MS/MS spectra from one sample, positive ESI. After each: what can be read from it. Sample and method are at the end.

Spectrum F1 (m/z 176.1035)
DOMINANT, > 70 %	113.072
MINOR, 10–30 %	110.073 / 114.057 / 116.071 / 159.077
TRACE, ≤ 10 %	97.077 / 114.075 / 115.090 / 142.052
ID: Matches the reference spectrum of Citrulline. Formula C6H13N3O3, ion [M+H]+, structure NC(=O)NCCCC(N)C(=O)O. Compound class: Carboxylic acids and derivatives. Retention 1.1 min.
Fragment ions: 97.077 C5H9N2+ loss of CH5NO3; 113.072 C5H9N2O+ loss of CH5NO2; 116.071 C5H10NO2+ (*CCCC(N)C(=O)O); 159.077 C6H11N2O3+ loss of NH3

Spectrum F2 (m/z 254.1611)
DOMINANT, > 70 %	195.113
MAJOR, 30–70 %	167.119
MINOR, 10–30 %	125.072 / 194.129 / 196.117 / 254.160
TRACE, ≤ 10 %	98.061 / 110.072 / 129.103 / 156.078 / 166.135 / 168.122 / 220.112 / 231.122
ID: The ion is C11H20N5O2+. Class: Carboxylic acids and derivatives. Confidence 1.00. Retention 1.3 min.
Fragment ions: 98.061 C5H8NO+; 110.072 C5H8N3+; 125.072 C6H9N2O+; 166.135 C9H16N3+ loss of C2H4N2O2; 167.119 C9H15N2O+ loss of C2H5N3O; 194.129 C10H16N3O+ loss of CH4N2O; 195.113 C10H15N2O2+ loss of CH5N3; 254.160 C11H20N5O2+ precursor

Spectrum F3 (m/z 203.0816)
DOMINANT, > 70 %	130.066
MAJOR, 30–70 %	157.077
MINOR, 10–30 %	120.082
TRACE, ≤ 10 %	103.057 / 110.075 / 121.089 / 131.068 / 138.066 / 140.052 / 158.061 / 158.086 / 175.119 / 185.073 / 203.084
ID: The ion is C11H11N2O2+. This ion alone may not settle the call. Confidence 0.98. Retention 2.0 min.
Fragment ions: 120.082 C8H10N+ loss of C3HNO2; 130.066 C9H8N+ loss of C2H3NO2; 157.077 C10H9N2+ loss of CH2O2; 158.061 C10H8NO+ loss of CH3NO; 203.084 C11H11N2O2+ precursor

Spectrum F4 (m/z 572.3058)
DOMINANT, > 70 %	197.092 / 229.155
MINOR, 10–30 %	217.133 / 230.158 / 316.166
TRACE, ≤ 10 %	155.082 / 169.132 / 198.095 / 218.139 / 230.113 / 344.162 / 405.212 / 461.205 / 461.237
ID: Ion C29H42N5O7+, likely [M+H]+ of C29H41N5O7; structure open. Confidence 0.95. Retention 5.9 min.
Fragment ions: 155.082 C7H11N2O2+; 197.092 C9H13N2O3+; 229.155 C11H21N2O3+; 230.113 C9H16N3O4+; 316.166 C17H22N3O3+; 344.162 C18H22N3O4+; 405.212 C20H29N4O5+; 461.205 C22H29N4O7+

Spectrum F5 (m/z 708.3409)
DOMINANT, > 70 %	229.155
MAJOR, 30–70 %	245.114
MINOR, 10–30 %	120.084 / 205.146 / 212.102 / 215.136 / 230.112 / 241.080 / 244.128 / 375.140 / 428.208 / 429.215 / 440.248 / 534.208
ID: Formula only (level 4): C38H42FN9O4, [M+H]+. Retention 6.3 min.
Fragment ions: 120.084 C5H11FNO+

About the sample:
Species: Cutibacterium acnes
Mass spectrometer: maXis
Setting: anaerobic culture
Material: culture supernatant XAD16 extract
Treatment: monoculture
Medium: BHI liquid medium
Strain: KPA171202
Method: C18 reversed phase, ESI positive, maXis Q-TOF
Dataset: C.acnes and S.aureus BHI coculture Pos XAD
